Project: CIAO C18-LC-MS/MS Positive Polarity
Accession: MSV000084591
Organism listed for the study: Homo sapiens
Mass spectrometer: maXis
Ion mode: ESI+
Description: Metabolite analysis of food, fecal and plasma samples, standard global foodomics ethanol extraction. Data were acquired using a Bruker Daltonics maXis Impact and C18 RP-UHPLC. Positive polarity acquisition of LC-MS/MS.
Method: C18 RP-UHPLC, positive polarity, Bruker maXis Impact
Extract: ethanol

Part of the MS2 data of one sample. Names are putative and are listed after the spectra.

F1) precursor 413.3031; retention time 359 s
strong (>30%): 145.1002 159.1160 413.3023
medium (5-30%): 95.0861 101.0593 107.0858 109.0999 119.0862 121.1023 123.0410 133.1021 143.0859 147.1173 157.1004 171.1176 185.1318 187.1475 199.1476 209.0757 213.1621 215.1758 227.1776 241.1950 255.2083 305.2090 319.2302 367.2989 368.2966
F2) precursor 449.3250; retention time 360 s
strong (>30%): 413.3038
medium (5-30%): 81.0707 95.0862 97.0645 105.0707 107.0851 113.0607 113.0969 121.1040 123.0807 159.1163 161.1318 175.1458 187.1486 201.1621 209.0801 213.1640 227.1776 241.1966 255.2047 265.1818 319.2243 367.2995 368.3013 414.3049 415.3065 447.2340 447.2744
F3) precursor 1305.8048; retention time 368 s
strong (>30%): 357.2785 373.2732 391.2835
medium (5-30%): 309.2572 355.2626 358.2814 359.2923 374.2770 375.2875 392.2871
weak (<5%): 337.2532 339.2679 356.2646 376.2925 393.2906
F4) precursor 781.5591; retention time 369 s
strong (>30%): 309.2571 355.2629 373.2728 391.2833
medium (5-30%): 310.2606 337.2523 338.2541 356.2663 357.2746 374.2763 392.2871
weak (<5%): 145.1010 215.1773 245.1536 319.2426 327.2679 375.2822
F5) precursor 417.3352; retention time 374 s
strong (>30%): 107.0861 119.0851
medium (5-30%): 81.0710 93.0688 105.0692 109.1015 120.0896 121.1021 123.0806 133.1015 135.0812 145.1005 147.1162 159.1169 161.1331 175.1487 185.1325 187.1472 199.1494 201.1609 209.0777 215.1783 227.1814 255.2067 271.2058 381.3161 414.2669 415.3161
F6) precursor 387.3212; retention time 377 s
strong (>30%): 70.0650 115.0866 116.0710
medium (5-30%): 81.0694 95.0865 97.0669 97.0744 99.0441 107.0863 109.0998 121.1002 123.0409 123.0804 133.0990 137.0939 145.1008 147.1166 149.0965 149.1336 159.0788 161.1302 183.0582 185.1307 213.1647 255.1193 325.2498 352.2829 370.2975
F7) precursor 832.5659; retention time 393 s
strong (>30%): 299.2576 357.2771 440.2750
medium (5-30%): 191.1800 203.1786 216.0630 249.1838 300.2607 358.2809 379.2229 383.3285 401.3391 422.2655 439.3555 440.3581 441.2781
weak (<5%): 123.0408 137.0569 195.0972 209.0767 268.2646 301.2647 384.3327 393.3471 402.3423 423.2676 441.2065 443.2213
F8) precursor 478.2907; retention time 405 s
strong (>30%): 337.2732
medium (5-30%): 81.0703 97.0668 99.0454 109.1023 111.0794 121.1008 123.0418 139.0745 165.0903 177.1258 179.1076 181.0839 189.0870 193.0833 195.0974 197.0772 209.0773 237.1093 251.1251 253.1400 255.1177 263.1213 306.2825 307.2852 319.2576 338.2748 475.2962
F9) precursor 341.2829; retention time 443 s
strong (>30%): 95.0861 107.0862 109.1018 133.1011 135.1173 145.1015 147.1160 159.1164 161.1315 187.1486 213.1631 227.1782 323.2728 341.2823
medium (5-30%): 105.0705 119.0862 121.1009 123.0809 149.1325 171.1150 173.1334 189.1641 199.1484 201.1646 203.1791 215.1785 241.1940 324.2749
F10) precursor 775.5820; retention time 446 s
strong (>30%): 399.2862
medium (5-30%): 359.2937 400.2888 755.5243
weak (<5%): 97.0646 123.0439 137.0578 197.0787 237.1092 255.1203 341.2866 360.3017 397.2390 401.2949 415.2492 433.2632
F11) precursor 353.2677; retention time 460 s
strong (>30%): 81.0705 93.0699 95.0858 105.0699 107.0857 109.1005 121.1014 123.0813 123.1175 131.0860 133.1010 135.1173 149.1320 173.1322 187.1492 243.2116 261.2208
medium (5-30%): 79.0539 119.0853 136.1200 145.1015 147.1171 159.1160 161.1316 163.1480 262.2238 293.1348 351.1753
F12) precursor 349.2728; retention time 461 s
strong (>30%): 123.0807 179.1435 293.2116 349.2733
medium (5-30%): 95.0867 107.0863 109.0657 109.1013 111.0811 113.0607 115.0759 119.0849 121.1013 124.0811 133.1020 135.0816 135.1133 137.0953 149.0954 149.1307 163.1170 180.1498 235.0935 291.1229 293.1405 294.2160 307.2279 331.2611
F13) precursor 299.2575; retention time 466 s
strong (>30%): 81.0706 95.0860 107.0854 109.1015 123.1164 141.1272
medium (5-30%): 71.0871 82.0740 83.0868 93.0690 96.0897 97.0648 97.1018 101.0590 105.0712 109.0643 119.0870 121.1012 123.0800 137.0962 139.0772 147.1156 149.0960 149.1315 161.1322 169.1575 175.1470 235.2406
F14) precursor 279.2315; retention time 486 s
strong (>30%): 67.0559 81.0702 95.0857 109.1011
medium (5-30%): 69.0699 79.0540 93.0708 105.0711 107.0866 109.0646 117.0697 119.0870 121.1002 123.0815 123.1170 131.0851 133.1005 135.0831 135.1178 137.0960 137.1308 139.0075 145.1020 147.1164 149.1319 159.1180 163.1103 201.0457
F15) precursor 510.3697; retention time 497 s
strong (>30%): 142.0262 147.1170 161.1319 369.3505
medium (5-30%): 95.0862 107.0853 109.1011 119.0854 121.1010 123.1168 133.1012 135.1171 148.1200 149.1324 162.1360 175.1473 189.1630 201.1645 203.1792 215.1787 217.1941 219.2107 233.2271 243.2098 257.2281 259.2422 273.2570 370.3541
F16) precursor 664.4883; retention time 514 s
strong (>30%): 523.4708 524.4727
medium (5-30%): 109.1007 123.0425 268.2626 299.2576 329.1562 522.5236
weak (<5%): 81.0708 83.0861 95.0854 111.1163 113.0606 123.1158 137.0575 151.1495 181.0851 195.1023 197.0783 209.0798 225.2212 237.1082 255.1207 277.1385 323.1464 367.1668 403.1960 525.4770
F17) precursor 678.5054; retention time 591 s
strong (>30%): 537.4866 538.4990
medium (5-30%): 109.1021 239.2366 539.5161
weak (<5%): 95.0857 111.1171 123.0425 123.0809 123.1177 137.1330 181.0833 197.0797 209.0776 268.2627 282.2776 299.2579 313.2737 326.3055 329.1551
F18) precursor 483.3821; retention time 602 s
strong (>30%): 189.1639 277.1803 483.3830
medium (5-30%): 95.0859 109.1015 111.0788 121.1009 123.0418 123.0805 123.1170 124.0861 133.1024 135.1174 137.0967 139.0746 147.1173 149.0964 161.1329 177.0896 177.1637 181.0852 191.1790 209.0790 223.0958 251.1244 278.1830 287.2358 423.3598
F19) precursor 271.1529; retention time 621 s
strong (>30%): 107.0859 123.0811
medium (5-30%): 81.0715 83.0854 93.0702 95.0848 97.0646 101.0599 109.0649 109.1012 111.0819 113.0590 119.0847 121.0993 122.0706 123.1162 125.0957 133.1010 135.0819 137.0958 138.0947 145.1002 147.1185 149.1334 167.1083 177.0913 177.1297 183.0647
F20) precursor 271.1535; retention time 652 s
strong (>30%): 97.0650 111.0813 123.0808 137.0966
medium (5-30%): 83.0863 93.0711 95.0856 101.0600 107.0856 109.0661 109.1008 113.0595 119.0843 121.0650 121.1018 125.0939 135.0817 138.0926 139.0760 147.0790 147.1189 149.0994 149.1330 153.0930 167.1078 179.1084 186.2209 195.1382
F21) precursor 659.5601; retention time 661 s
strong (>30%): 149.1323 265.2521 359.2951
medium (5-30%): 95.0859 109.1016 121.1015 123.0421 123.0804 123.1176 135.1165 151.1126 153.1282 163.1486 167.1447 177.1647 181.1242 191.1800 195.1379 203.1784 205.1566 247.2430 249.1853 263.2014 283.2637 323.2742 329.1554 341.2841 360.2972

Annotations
F1 (413.3031): The ion is C27H41O3+. Class: Steroids and steroid derivatives. Possibly an in-source product of F2.
Peak assignments: m/z 413.3023 precursor; m/z 367.2989 C26H39O+; m/z 241.1950 C18H25+; m/z 199.1476 C15H19+; m/z 187.1475 C14H19+; m/z 185.1318 C14H17+; m/z 171.1176 C13H15+; m/z 159.1160 C12H15+; m/z 157.1004 C12H13+; m/z 147.1173 C11H15+; m/z 145.1002 C11H13+; m/z 143.0859 C11H11+; m/z 133.1021 C10H13+; m/z 119.0862 C9H11+; m/z 107.0858 C8H11+; m/z 101.0593 C5H9O2+; m/z 95.0861 C7H11+
F2 (449.3250): The ion is C27H45O5+. Class: Steroids and steroid derivatives.
Peak assignments: m/z 413.3038 C27H41O3+; m/z 367.2995 C26H39O+; m/z 265.1818 C16H25O3+; m/z 241.1966 C18H25+; m/z 213.1640 C16H21+; m/z 187.1486 C14H19+; m/z 161.1318 C12H17+; m/z 159.1163 C12H15+; m/z 113.0969 C7H13O+; m/z 113.0607 C6H9O2+; m/z 107.0851 C8H11+; m/z 105.0707 C8H9+; m/z 97.0645 C6H9O+; m/z 95.0862 C7H11+; m/z 81.0707 C6H9+
F3 (1305.8048): No confident match or formula.
F4 (781.5591): The ion is C48H77O8+. Class: Steroids and steroid derivatives.
Peak assignments: m/z 391.2833 C24H39O4+; m/z 373.2728 C24H37O3+; m/z 355.2629 C24H35O2+; m/z 337.2523 C24H33O+; m/z 309.2571 C23H33+
F5 (417.3352): The ion is C27H45O3+. Class: Steroids and steroid derivatives.
Peak assignments: m/z 381.3161 C27H41O+; m/z 271.2058 C19H27O+; m/z 215.1783 C16H23+; m/z 199.1494 C15H19+; m/z 187.1472 C14H19+; m/z 185.1325 C14H17+; m/z 175.1487 C13H19+; m/z 161.1331 C12H17+; m/z 159.1169 C12H15+; m/z 147.1162 C11H15+; m/z 145.1005 C11H13+; m/z 135.0812 C9H11O+; m/z 133.1015 C10H13+; m/z 119.0851 C9H11+; m/z 109.1015 C8H13+; m/z 107.0861 C8H11+; m/z 105.0692 C8H9+; m/z 81.0710 C6H9+
F6 (387.3212): Best ion formula, uncertain: C21H43N2O4+.
Peak assignments: m/z 370.2975 C21H40NO4+; m/z 352.2829 C21H38NO3+; m/z 325.2498 C18H33N2O3+; m/z 149.1336 C11H17+; m/z 149.0965 C10H13O+; m/z 147.1166 C11H15+; m/z 145.1008 C11H13+; m/z 116.0710 C5H10NO2+; m/z 115.0866 C5H11N2O+; m/z 107.0863 C8H11+; m/z 99.0441 C5H7O2+; m/z 95.0865 C7H11+; m/z 81.0694 C6H9+; m/z 70.0650 C4H8N+
F7 (832.5659): Unassigned.
F8 (478.2907): Lipid: LPE 18:2 (C23H44NO7P, [M+H]+). Double-bond position and branching are not determined.
Peak assignments: m/z 337.2732 C21H37O3+; m/z 179.1076 C11H15O2+; m/z 165.0903 C10H13O2+; m/z 139.0745 C8H11O2+; m/z 111.0794 C7H11O+; m/z 109.1023 C8H13+; m/z 81.0703 C6H9+
F9 (341.2829): The ion is C24H37O+. Class: Steroids and steroid derivatives.
Peak assignments: m/z 341.2823 precursor; m/z 323.2728 C24H35+; m/z 241.1940 C18H25+; m/z 227.1782 C17H23+; m/z 215.1785 C16H23+; m/z 213.1631 C16H21+; m/z 203.1791 C15H23+; m/z 201.1646 C15H21+; m/z 199.1484 C15H19+; m/z 189.1641 C14H21+; m/z 187.1486 C14H19+; m/z 173.1334 C13H17+; m/z 161.1315 C12H17+; m/z 159.1164 C12H15+; m/z 149.1325 C11H17+; m/z 147.1160 C11H15+; m/z 145.1015 C11H13+; m/z 135.1173 C10H15+; m/z 133.1011 C10H13+; m/z 119.0862 C9H11+; m/z 109.1018 C8H13+; m/z 107.0862 C8H11+; m/z 105.0705 C8H9+; m/z 95.0861 C7H11+
F10 (775.5820): The ion is C48H80NaO6+. Class: Steroids and steroid derivatives.
Peak assignments: m/z 399.2862 C24H40NaO3+; m/z 197.0787 C8H14NaO4+
F11 (353.2677): Tentative: MG 18:3 (C21H36O4, [M+H]+).
Peak assignments: m/z 261.2208 C18H29O+; m/z 243.2116 C18H27+; m/z 187.1492 C14H19+; m/z 173.1322 C13H17+; m/z 163.1480 C12H19+; m/z 161.1316 C12H17+; m/z 159.1160 C12H15+; m/z 149.1320 C11H17+; m/z 147.1171 C11H15+; m/z 145.1015 C11H13+; m/z 135.1173 C10H15+; m/z 133.1010 C10H13+; m/z 131.0860 C10H11+; m/z 123.1175 C9H15+; m/z 119.0853 C9H11+; m/z 109.1005 C8H13+; m/z 107.0857 C8H11+; m/z 105.0699 C8H9+; m/z 95.0858 C7H11+; m/z 93.0699 C7H9+; m/z 81.0705 C6H9+; m/z 79.0539 C6H7+
F12 (349.2728): The ion is C22H37O3+.
Peak assignments: m/z 349.2733 precursor; m/z 331.2611 C22H35O2+; m/z 307.2279 C19H31O3+; m/z 293.2116 C18H29O3+; m/z 179.1435 C12H19O+; m/z 149.0954 C10H13O+; m/z 137.0953 C9H13O+; m/z 133.1020 C10H13+; m/z 119.0849 C9H11+; m/z 115.0759 C6H11O2+; m/z 113.0607 C6H9O2+; m/z 111.0811 C7H11O+; m/z 109.1013 C8H13+; m/z 109.0657 C7H9O+; m/z 107.0863 C8H11+; m/z 95.0867 C7H11+
F13 (299.2575): The ion is C18H35O3+. Class: Fatty Acyls.
Peak assignments: m/z 235.2406 C17H31+; m/z 161.1322 C12H17+; m/z 149.1315 C11H17+; m/z 149.0960 C10H13O+; m/z 141.1272 C9H17O+; m/z 137.0962 C9H13O+; m/z 123.1164 C9H15+; m/z 109.1015 C8H13+; m/z 109.0643 C7H9O+; m/z 107.0854 C8H11+; m/z 101.0590 C5H9O2+; m/z 97.1018 C7H13+; m/z 97.0648 C6H9O+; m/z 95.0860 C7H11+; m/z 93.0690 C7H9+; m/z 81.0706 C6H9+
F14 (279.2315): The ion is C18H31O2+. Class: Fatty Acyls.
Peak assignments: m/z 149.1319 C11H17+; m/z 147.1164 C11H15+; m/z 145.1020 C11H13+; m/z 137.0960 C9H13O+; m/z 135.1178 C10H15+; m/z 133.1005 C10H13+; m/z 131.0851 C10H11+; m/z 123.1170 C9H15+; m/z 117.0697 C9H9+; m/z 109.1011 C8H13+; m/z 109.0646 C7H9O+; m/z 107.0866 C8H11+; m/z 95.0857 C7H11+; m/z 93.0708 C7H9+; m/z 81.0702 C6H9+; m/z 79.0540 C6H7+; m/z 69.0699 C5H9+
F15 (510.3697): Likely formula C29H52NO4P ([M+H]+, ion C29H53NO4P+). Class: Steroids and steroid derivatives.
Chance of each structure for C29H52NO4P [M+H]+: CC(C)CCCC(C)C1CCC2C3CC=C4CC(OP(=O)(O)OCCN)CCC4(C)C3CCC12C (0.22); CC(C)CCCC(C)C1CCC2C3CC=C4CC(NCCOP(=O)(O)O)CCC4(C)C3CCC12C (in silico) (0.04); other (0.74)
Peak assignments: m/z 369.3505 C27H45+; m/z 273.2570 C20H33+; m/z 259.2422 C19H31+; m/z 257.2281 C19H29+; m/z 243.2098 C18H27+; m/z 233.2271 C17H29+; m/z 219.2107 C16H27+; m/z 217.1941 C16H25+; m/z 215.1787 C16H23+; m/z 203.1792 C15H23+; m/z 201.1645 C15H21+; m/z 189.1630 C14H21+; m/z 175.1473 C13H19+; m/z 161.1319 C12H17+; m/z 149.1324 C11H17+; m/z 147.1170 C11H15+; m/z 142.0262 C2H9NO4P+; m/z 135.1171 C10H15+; m/z 133.1012 C10H13+; m/z 123.1168 C9H15+; m/z 119.0854 C9H11+; m/z 109.1011 C8H13+; m/z 107.0853 C8H11+; m/z 95.0862 C7H11+
F16 (664.4883): Lipid: PE 30:0 (C35H70NO8P, [M+H]+). Sum composition; the individual chains are not resolved.
Peak assignments: m/z 523.4708 C33H63O4+; m/z 522.5236 C34H68NO2+; m/z 299.2576 C18H35O3+; m/z 268.2626 C17H34NO+; m/z 123.1158 C9H15+; m/z 111.1163 C8H15+; m/z 109.1007 C8H13+; m/z 95.0854 C7H11+
F17 (678.5054): Fragments are those of a phosphatidylethanolamine. Mass fits PE 31:0, C36H72NO8P, as [M+H]+. Only the total of carbons and double bonds is known.
Peak assignments: m/z 537.4866 C34H65O4+; m/z 268.2627 C17H34NO+; m/z 239.2366 C16H31O+; m/z 109.1021 C8H13+; m/z 95.0857 C7H11+
F18 (483.3821): Likely formula C32H50O3 ([M+H]+, ion C32H51O3+). Class: Prenol lipids.
Chance of each structure for C32H50O3 [M+H]+: CC(=O)OC1CCC2(C)C(CCC3(C)C2C(=O)C=C2C4C(C)C(C)CCC4(C)CCC23C)C1(C)C (0.16); CC(=O)OC1CCC2(C)C(CCC3(C)C2C(=O)C=C2C4CC(C)(C)CCC4(C)CCC23C)C1(C)C (0.08); CC(=O)OC1CCC2(C)C3=CC(=O)C4C5CC(C)(C)CCC5(C)CCC4(C)C3(C)CCC2C1(C)C (0.07); CC(=O)OC1CCC2(C)C(CCC3(C)C2C(=O)C=C2C4C(C(C)C)CCC4(C)CCC23C)C1(C)C (0.05); COC(=O)C12CCC(C)(C)CC1C1C(=O)C=C3C4(C)CCC(C)C(C)(C)C4CCC3(C)C1(C)CC2 (0.05); other (0.59)
Peak assignments: m/z 483.3830 precursor; m/z 423.3598 C30H47O+; m/z 287.2358 C20H31O+; m/z 277.1803 C17H25O3+; m/z 191.1790 C14H23+; m/z 189.1639 C14H21+; m/z 181.0852 C10H13O3+; m/z 177.1637 C13H21+; m/z 161.1329 C12H17+; m/z 149.0964 C10H13O+; m/z 147.1173 C11H15+; m/z 139.0746 C8H11O2+; m/z 137.0967 C9H13O+; m/z 135.1174 C10H15+; m/z 123.1170 C9H15+; m/z 109.1015 C8H13+; m/z 95.0859 C7H11+
F19 (271.1529): The ion is C14H23O5+.
Peak assignments: m/z 183.0647 C9H11O4+; m/z 177.0913 C11H13O2+; m/z 149.1334 C11H17+; m/z 145.1002 C11H13+; m/z 137.0958 C9H13O+; m/z 133.1010 C10H13+; m/z 125.0957 C8H13O+; m/z 123.1162 C9H15+; m/z 119.0847 C9H11+; m/z 113.0590 C6H9O2+; m/z 109.1012 C8H13+; m/z 109.0649 C7H9O+; m/z 107.0859 C8H11+; m/z 101.0599 C5H9O2+; m/z 97.0646 C6H9O+; m/z 95.0848 C7H11+; m/z 93.0702 C7H9+; m/z 83.0854 C6H11+
F20 (271.1535): The ion is C14H23O5+.
Peak assignments: m/z 195.1382 C12H19O2+; m/z 167.1078 C10H15O2+; m/z 149.1330 C11H17+; m/z 139.0760 C8H11O2+; m/z 137.0966 C9H13O+; m/z 121.0650 C8H9O+; m/z 113.0595 C6H9O2+; m/z 111.0813 C7H11O+; m/z 109.1008 C8H13+; m/z 107.0856 C8H11+; m/z 101.0600 C5H9O2+; m/z 97.0650 C6H9O+; m/z 95.0856 C7H11+; m/z 83.0863 C6H11+
F21 (659.5601): Likely formula C42H74O5 ([M+H]+, ion C42H75O5+). Class: Steroids and steroid derivatives.
Peak assignments: m/z 359.2951 C24H39O2+; m/z 341.2841 C24H37O+; m/z 323.2742 C24H35+; m/z 283.2637 C18H35O2+; m/z 265.2521 C18H33O+; m/z 263.2014 C17H27O2+; m/z 249.1853 C16H25O2+; m/z 247.2430 C18H31+; m/z 203.1784 C15H23+; m/z 195.1379 C12H19O2+; m/z 191.1800 C14H23+; m/z 177.1647 C13H21+; m/z 163.1486 C12H19+; m/z 153.1282 C10H17O+; m/z 151.1126 C10H15O+; m/z 149.1323 C11H17+; m/z 135.1165 C10H15+; m/z 123.1176 C9H15+; m/z 109.1016 C8H13+; m/z 95.0859 C7H11+
